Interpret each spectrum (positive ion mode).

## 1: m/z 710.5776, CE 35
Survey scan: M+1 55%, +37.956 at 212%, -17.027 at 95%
86.097 = 100.0 "C5H12N+",
87.044 = 13.1 "C4H7O2+",
89.060 = 32.6,
133.086 = 11.5,
141.146 = 9.8,
173.129 = 10.7,
207.942 = 10.9,
245.187 = 84.5 "C15H23N3+•",
340.871 = 10.2,
358.272 = 14.8 "C23H36NO2+",
421.382 = 34.7,
449.377 = 44.4,
538.522 = 13.6 "C37H66N2+•",
544.794 = 13.5,
580.471 = 25.0,
595.481 = 12.8 "C38H63N2O3+",
622.384 = 12.2,
693.557 = 29.9
Ion formula C39H76N5O6+; adduct and structure open. Another ion of the same compound would help confirm this. Retention 266 s.

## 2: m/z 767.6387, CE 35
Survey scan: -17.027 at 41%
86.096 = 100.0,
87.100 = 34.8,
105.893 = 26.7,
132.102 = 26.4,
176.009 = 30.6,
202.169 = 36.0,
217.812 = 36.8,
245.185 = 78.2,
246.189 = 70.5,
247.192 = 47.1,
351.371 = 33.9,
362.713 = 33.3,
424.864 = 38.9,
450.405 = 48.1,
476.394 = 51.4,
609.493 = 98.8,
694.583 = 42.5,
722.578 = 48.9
No annotation. Retention 262 s.

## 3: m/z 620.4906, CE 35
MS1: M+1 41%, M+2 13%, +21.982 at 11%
81.070 = 4.6 "C6H9+",
95.085 = 5.5 "C7H11+",
124.006 = 26.7 "C2H6NO3S+",
252.268 = 10.4 "C17H34N+",
334.240 = 100.0 "C17H36NO3S+",
352.251 = 88.8 "C17H38NO4S+",
584.470 = 18.9 "C34H66NO4S+ (loss of 2 H2O)",
602.480 = 61.7 "C34H68NO5S+ (loss of H2O)",
620.491 = 24.6 "C34H70NO6S+ (precursor)"
C34H70NO6S+; most likely C34H69NO6S as [M+H]+. No structure assigned. Retention 258 s.
Chance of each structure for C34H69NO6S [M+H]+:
  Sulfobacin A, CC(C)CCCCCCCCCCCC(O)CC(=O)NC(CS(=O)(=O)O)C(O)CCCCCCCCCCCC(C)C 0.54
  CCCCCCCCCCCCCCCC(O)C(=O)NC(CS(=O)(=O)O)C(O)CCCCCCCCCCCCCC 0.09
  not listed 0.37

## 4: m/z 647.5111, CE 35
88.034 = 13.1,
89.060 = 37.7,
89.918 = 12.7,
120.016 = 11.9,
184.073 = 100.0 "C5H15NO4P+",
274.854 = 12.8,
439.218 = 14.3,
610.202 = 12.5
Lipid: SM 30:1;O2 (C35H71N2O6P, [M+H]+). Retention 254 s.

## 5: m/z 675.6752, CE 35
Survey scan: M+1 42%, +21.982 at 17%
83.085 = 6.4 "C6H11+",
97.101 = 7.5 "C7H13+",
303.304 = 9.0 "C22H39+",
321.315 = 17.4 "C22H41O+",
338.341 = 100.0 "C22H44NO+"
Ion formula C44H87N2O2+; adduct and structure open. Retention 276 s.

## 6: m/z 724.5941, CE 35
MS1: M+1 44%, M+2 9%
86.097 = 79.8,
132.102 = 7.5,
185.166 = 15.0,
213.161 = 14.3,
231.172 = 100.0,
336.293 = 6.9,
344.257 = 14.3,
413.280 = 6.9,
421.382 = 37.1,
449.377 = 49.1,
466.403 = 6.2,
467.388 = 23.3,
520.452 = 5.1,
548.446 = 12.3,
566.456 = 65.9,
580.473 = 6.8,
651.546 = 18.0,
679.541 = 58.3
No confident match or formula. Retention 249 s.

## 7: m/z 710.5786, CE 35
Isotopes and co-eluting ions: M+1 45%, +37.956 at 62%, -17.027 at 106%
86.097 = 100.0 "C5H12N+",
132.103 = 6.6,
133.087 = 5.7,
199.182 = 16.3,
227.177 = 13.3,
245.187 = 78.6 "C15H23N3+•",
336.291 = 4.4,
358.273 = 10.7 "C23H36NO2+",
421.382 = 29.7,
427.295 = 4.1,
449.377 = 33.6,
466.401 = 4.6,
467.387 = 11.0,
521.460 = 5.0 "C27H61N4O5+",
562.461 = 6.6,
580.472 = 37.1,
665.563 = 11.1,
693.557 = 19.9
Ion formula C39H76N5O6+; adduct and structure open. Another ion of the same compound would help confirm this. Retention 262 s.

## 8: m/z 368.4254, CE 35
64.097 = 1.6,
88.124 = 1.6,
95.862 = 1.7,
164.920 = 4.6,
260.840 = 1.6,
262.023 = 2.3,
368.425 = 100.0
Not annotated. Retention 244 s.

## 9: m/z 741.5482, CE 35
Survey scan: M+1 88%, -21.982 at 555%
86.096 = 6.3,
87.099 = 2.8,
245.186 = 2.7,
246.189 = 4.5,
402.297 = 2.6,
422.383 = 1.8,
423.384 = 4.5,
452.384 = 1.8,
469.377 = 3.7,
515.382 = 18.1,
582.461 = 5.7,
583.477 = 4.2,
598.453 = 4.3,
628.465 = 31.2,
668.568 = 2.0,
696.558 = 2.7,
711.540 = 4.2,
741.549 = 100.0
No annotation. Retention 258 s.

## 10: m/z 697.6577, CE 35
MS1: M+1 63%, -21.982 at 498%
89.059 = 9.4,
91.991 = 5.5,
222.976 = 5.7,
341.905 = 6.6,
360.324 = 100.0 "C22H43NNaO+",
578.131 = 6.6,
578.253 = 6.3,
626.666 = 7.6
Ion formula C44H86N2NaO2+; adduct and structure open. Another ion of the same compound would help confirm this. Retention 277 s.

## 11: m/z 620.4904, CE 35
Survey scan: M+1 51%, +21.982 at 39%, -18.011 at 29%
81.070 = 6.7 "C6H9+",
83.085 = 5.3 "C6H11+",
89.059 = 7.3,
95.085 = 5.6 "C7H11+",
109.101 = 9.4 "C8H13+",
124.006 = 29.0 "C2H6NO3S+",
133.086 = 5.2,
252.268 = 12.1 "C17H34N+",
277.215 = 6.1 "C18H29O2+",
334.240 = 100.0 "C17H36NO3S+",
352.251 = 90.2 "C17H38NO4S+",
539.443 = 6.2,
584.468 = 22.0 "C34H66NO4S+ (loss of 2 H2O)",
602.480 = 62.1 "C34H68NO5S+ (loss of H2O)",
603.410 = 6.9,
620.490 = 18.2 "C34H70NO6S+ (precursor)"
C34H70NO6S+; most likely C34H69NO6S as [M+H]+. No structure assigned. Retention 248 s.
Chance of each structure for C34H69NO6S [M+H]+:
  Sulfobacin A, CC(C)CCCCCCCCCCCC(O)CC(=O)NC(CS(=O)(=O)O)C(O)CCCCCCCCCCCC(C)C 0.54
  CCCCCCCCCCCCCCCC(O)C(=O)NC(CS(=O)(=O)O)C(O)CCCCCCCCCCCCCC 0.09
  not listed 0.37

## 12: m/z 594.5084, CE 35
81.069 = 7.6 "C6H9+",
83.085 = 9.5 "C6H11+",
87.044 = 14.6 "C4H7O2+",
89.059 = 72.9,
95.085 = 16.4 "C7H11+",
133.086 = 38.1,
177.112 = 13.3,
363.172 = 6.8,
383.367 = 9.0,
401.377 = 16.5 "C28H49O+",
411.363 = 10.3,
429.372 = 38.1,
430.142 = 5.7,
447.381 = 5.9 "C29H51O3+",
495.456 = 12.4 "C35H59O+ (loss of CH9NO4)",
513.465 = 12.5 "C35H61O2+ (loss of CH7NO3)",
541.460 = 29.9 "C36H61O3+ (loss of 2 H2O + NH3)",
559.471 = 100.0 "C36H63O4+ (loss of H2O + NH3)"
C36H68NO5+; most likely C36H64O5 as [M+NH4]+. No structure assigned. Retention 260 s.

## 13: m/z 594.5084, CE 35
85.101 = 19.3 "C6H13+",
87.044 = 24.2 "C4H7O2+",
89.059 = 100.0,
114.091 = 8.2,
121.101 = 12.9 "C9H13+",
133.085 = 54.7,
156.093 = 8.4,
177.112 = 24.9,
178.115 = 9.1,
221.138 = 15.3,
429.372 = 33.1,
457.774 = 8.3,
463.511 = 8.2,
472.429 = 8.7,
513.465 = 13.8 "C35H61O2+ (loss of CH7NO3)",
541.460 = 19.4 "C36H61O3+ (loss of 2 H2O + NH3)",
559.471 = 65.0 "C36H63O4+ (loss of H2O + NH3)"
C36H68NO5+; most likely C36H64O5 as [M+NH4]+. No structure assigned. Retention 271 s.

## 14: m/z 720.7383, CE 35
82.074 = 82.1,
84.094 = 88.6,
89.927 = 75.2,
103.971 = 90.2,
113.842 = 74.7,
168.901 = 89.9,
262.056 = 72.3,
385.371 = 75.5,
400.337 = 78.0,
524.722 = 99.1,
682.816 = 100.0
No confident match or formula. Retention 276 s.

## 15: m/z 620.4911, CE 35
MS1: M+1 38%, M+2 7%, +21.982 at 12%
81.070 = 5.8 "C6H9+",
95.085 = 7.2 "C7H11+",
109.101 = 6.9 "C8H13+",
124.006 = 31.2 "C2H6NO3S+",
252.268 = 11.0 "C17H34N+",
334.240 = 100.0 "C17H36NO3S+",
352.251 = 88.4 "C17H38NO4S+",
584.470 = 21.9 "C34H66NO4S+ (loss of 2 H2O)",
602.480 = 64.5 "C34H68NO5S+ (loss of H2O)",
620.491 = 24.8 "C34H70NO6S+ (precursor)"
C34H70NO6S+; most likely C34H69NO6S as [M+H]+. No structure assigned. Likely class: Fatty Acyls. Retention 251 s.
Chance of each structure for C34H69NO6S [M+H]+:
  Sulfobacin A, CC(C)CCCCCCCCCCCC(O)CC(=O)NC(CS(=O)(=O)O)C(O)CCCCCCCCCCCC(C)C 0.54
  CCCCCCCCCCCCCCCC(O)C(=O)NC(CS(=O)(=O)O)C(O)CCCCCCCCCCCCCC 0.09
  not listed 0.37

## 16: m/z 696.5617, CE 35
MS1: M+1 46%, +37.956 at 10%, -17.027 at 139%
86.096 = 100.0 "C5H12N+",
132.102 = 10.6 "C6H14NO2+",
185.164 = 15.0 "C10H21N2O+",
213.159 = 14.1 "C11H21N2O2+",
231.170 = 98.8 "C11H23N2O3+",
292.299 = 6.1 "C20H38N+",
336.289 = 8.8 "C21H38NO2+",
344.254 = 14.4 "C17H34N3O4+",
413.275 = 6.6 "C20H37N4O5+",
421.379 = 46.1 "C26H49N2O2+",
449.373 = 53.5 "C27H49N2O3+",
466.400 = 7.5,
467.383 = 19.0 "C27H51N2O4+",
548.441 = 11.5 "C32H58N3O4+",
566.452 = 60.7 "C32H60N3O5+",
580.466 = 7.4 "C33H62N3O5+",
651.540 = 19.1 "C37H71N4O5+ (loss of CH3NO)",
679.535 = 30.3 "C38H71N4O6+ (loss of NH3)"
C38H74N5O6+; most likely C38H70N4O6 as [M+NH4]+. No structure assigned. Retention 248 s.

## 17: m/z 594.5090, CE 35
81.070 = 14.7 "C6H9+",
83.085 = 11.2 "C6H11+",
85.101 = 17.5 "C6H13+",
87.044 = 16.7 "C4H7O2+",
89.059 = 100.0,
107.085 = 9.5 "C8H11+",
117.091 = 6.5 "C6H13O2+",
133.085 = 59.8,
177.112 = 31.2,
214.990 = 6.4,
245.224 = 6.8,
401.379 = 9.8,
429.372 = 34.4,
513.466 = 14.7 "C35H61O2+ (loss of CH7NO3)",
541.460 = 24.1 "C36H61O3+ (loss of 2 H2O + NH3)",
559.471 = 76.5 "C36H63O4+ (loss of H2O + NH3)",
560.441 = 6.9,
577.482 = 7.7 "C36H65O5+ (loss of NH3)"
C36H68NO5+; most likely C36H64O5 as [M+NH4]+. No structure assigned. Retention 267 s.

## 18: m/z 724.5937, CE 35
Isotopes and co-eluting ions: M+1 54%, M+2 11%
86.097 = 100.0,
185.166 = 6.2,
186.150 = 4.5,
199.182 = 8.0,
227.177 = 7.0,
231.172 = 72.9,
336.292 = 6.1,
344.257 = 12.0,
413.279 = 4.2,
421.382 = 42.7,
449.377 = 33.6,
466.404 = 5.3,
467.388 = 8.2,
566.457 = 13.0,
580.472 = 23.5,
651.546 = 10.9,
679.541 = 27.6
No confident match or formula. Retention 240 s.

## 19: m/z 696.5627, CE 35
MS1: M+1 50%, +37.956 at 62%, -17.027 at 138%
86.096 = 100.0 "C5H12N+",
132.101 = 8.2 "C6H14NO2+",
155.117 = 5.4 "C8H15N2O+",
185.164 = 15.2 "C10H21N2O+",
213.159 = 14.2 "C11H21N2O2+",
231.170 = 84.3 "C11H23N2O3+",
292.300 = 4.9 "C20H38N+",
336.289 = 9.6 "C21H38NO2+",
344.254 = 12.7,
421.379 = 43.8 "C26H49N2O2+",
449.374 = 45.9 "C27H49N2O3+",
467.384 = 14.1 "C27H51N2O4+",
520.447 = 7.7,
548.440 = 8.8 "C32H58N3O4+",
566.452 = 47.4 "C32H60N3O5+",
580.469 = 5.0,
651.542 = 14.2 "C37H71N4O5+ (loss of CH3NO)",
679.536 = 20.3 "C38H71N4O6+ (loss of NH3)"
C38H74N5O6+; most likely C38H70N4O6 as [M+NH4]+. No structure assigned. Retention 251 s.

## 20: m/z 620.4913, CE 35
89.059 = 45.6,
124.006 = 26.8 "C2H6NO3S+",
133.086 = 23.7,
147.834 = 15.6,
227.201 = 17.4,
233.189 = 21.4 "C16H25O+",
252.269 = 15.0 "C17H34N+",
277.216 = 26.9 "C18H29O2+",
334.241 = 86.3 "C17H36NO3S+",
348.255 = 15.0 "C18H38NO3S+",
352.252 = 100.0 "C17H38NO4S+",
491.285 = 17.3,
524.125 = 15.2,
560.520 = 15.5,
563.704 = 15.0,
602.481 = 65.0 "C34H68NO5S+ (loss of H2O)",
603.406 = 35.4,
620.491 = 27.3 "C34H70NO6S+ (precursor)"
C34H70NO6S+; most likely C34H69NO6S as [M+H]+. No structure assigned. Likely class: Fatty Acyls. Retention 264 s.
Chance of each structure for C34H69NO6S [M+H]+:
  Sulfobacin A, CC(C)CCCCCCCCCCCC(O)CC(=O)NC(CS(=O)(=O)O)C(O)CCCCCCCCCCCC(C)C 0.30
  CCCCCCCCCCCCCCCC(O)C(=O)NC(CS(=O)(=O)O)C(O)CCCCCCCCCCCCCC 0.16
  not listed 0.54

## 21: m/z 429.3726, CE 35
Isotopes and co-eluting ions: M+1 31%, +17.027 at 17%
165.091 = 100.0 "C10H13O2+",
205.122 = 6.6 "C13H17O2+"
Ion formula C29H49O2+; adduct and structure open. Likely class: Prenol lipids. Retention 242 s.

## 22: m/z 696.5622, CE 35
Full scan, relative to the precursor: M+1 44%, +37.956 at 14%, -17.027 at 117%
86.096 = 100.0 "C5H12N+",
185.164 = 10.1 "C10H21N2O+",
186.148 = 5.3 "C10H20NO2+",
199.180 = 5.4 "C11H23N2O+",
213.159 = 8.2 "C11H21N2O2+",
227.175 = 6.9 "C12H23N2O2+",
231.170 = 89.8 "C11H23N2O3+",
336.290 = 6.6 "C21H38NO2+",
344.254 = 12.0 "C17H34N3O4+",
421.379 = 43.7 "C26H49N2O2+",
449.374 = 42.4 "C27H49N2O3+",
466.400 = 6.2 "C27H52N3O3+",
467.384 = 15.1 "C27H51N2O4+",
548.441 = 5.3 "C32H58N3O4+",
566.452 = 30.4 "C32H60N3O5+",
580.468 = 15.9 "C33H62N3O5+",
651.541 = 14.1 "C37H71N4O5+ (loss of CH3NO)",
679.536 = 24.4 "C38H71N4O6+ (loss of NH3)"
C38H74N5O6+; most likely C38H70N4O6 as [M+NH4]+. No structure assigned. Retention 241 s.

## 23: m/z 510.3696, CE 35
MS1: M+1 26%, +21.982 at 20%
89.059 = 9.1,
95.085 = 7.0 "C7H11+",
109.101 = 5.7 "C8H13+",
133.085 = 6.5,
133.101 = 4.8,
135.116 = 6.3 "C10H15+",
142.026 = 100.0 "C2H9NO4P+",
147.116 = 12.5 "C11H15+",
149.132 = 4.6 "C11H17+",
161.132 = 9.3 "C12H17+",
175.147 = 5.1 "C13H19+",
283.174 = 5.7,
369.352 = 51.7 "C27H45+",
465.379 = 6.1
Level 3: C29H52NO4P | [M+H]+ | CC(C)CCCC(C)C1CCC2C3CC=C4CC(OP(=O)(O)OCCN)CCC4(C)C3CCC12C or isomer. Retention 236 s.

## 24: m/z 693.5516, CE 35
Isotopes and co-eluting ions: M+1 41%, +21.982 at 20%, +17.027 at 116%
86.096 = 100.0 "C5H12N+",
110.096 = 5.3 "C7H12N+",
132.102 = 6.2 "C6H14NO2+",
176.196 = 5.1,
199.180 = 9.2 "C11H23N2O+",
200.164 = 5.0 "C11H22NO2+",
227.175 = 6.9 "C12H23N2O2+",
231.168 = 6.6,
231.928 = 4.4,
245.185 = 56.7 "C12H25N2O3+",
308.295 = 6.3 "C20H38NO+",
358.268 = 5.2 "C18H36N3O4+",
397.757 = 5.1,
421.379 = 28.4 "C26H49N2O2+",
449.373 = 36.3 "C27H49N2O3+",
467.383 = 8.1 "C27H51N2O4+",
580.467 = 12.0 "C33H62N3O5+",
665.553 = 7.3 "C38H73N4O5+ (loss of CO)"
C39H73N4O6+; most likely C39H72N4O6 as [M+H]+. No structure assigned. Retention 263 s.

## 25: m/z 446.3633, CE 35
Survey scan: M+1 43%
68.896 = 3.5,
71.996 = 3.4,
72.063 = 3.5,
133.086 = 3.6,
136.075 = 5.2 "C8H10NO+",
163.040 = 3.3,
165.091 = 79.2 "C10H13O2+",
171.952 = 3.6,
180.181 = 3.5,
315.256 = 4.2,
353.759 = 3.5,
400.357 = 46.1 "C27H46NO+ (loss of CH2O2)",
428.352 = 30.5 "C28H46NO2+ (loss of H2O)",
429.369 = 9.2,
446.363 = 100.0 "C28H48NO3+ (precursor)"
Ion formula C28H48NO3+; adduct and structure open. Retention 243 s.

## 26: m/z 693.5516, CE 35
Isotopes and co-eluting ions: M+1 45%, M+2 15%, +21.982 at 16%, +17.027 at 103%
86.096 = 100.0 "C5H12N+",
132.101 = 5.6 "C6H14NO2+",
199.180 = 12.6 "C11H23N2O+",
200.164 = 4.6 "C11H22NO2+",
227.175 = 10.2 "C12H23N2O2+",
245.185 = 59.1 "C12H25N2O3+",
336.289 = 4.3 "C21H38NO2+",
421.379 = 29.2 "C26H49N2O2+",
449.374 = 32.6 "C27H49N2O3+",
466.399 = 5.8 "C27H52N3O3+",
467.384 = 13.0 "C27H51N2O4+",
534.462 = 4.5 "C32H60N3O3+",
580.467 = 15.5 "C33H62N3O5+",
665.556 = 5.1 "C38H73N4O5+ (loss of CO)",
693.551 = 4.1 "C39H73N4O6+ (precursor)"
C39H73N4O6+; most likely C39H72N4O6 as [M+H]+. No structure assigned. Likely class: Peptidomimetics. Retention 259 s.

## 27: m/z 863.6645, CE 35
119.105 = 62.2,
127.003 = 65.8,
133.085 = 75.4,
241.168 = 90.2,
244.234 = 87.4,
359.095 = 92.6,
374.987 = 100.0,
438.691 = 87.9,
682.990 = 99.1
Not annotated. Retention 266 s.

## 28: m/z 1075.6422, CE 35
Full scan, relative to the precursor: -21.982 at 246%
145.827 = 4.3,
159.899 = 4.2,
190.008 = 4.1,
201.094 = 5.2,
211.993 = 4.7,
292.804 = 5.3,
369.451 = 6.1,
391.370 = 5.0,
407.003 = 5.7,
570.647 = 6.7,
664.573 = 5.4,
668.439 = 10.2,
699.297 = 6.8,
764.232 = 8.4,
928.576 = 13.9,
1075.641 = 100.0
Not annotated. Retention 245 s.

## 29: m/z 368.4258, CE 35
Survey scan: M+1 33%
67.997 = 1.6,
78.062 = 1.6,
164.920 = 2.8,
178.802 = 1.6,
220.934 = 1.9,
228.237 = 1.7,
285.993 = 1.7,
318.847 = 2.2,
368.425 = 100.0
No confident match or formula. Retention 238 s.

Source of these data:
Sample origin: Homo sapiens
Mass spectrometer: Obitrap ID-X Tribrid
Sample: clinical group: deceased body donor; method: reversed-phase C18, positive ESI, lipidomics; material: tibial bone; decomposition stage: Skeletonised; time: 219 days post-mortem
Study: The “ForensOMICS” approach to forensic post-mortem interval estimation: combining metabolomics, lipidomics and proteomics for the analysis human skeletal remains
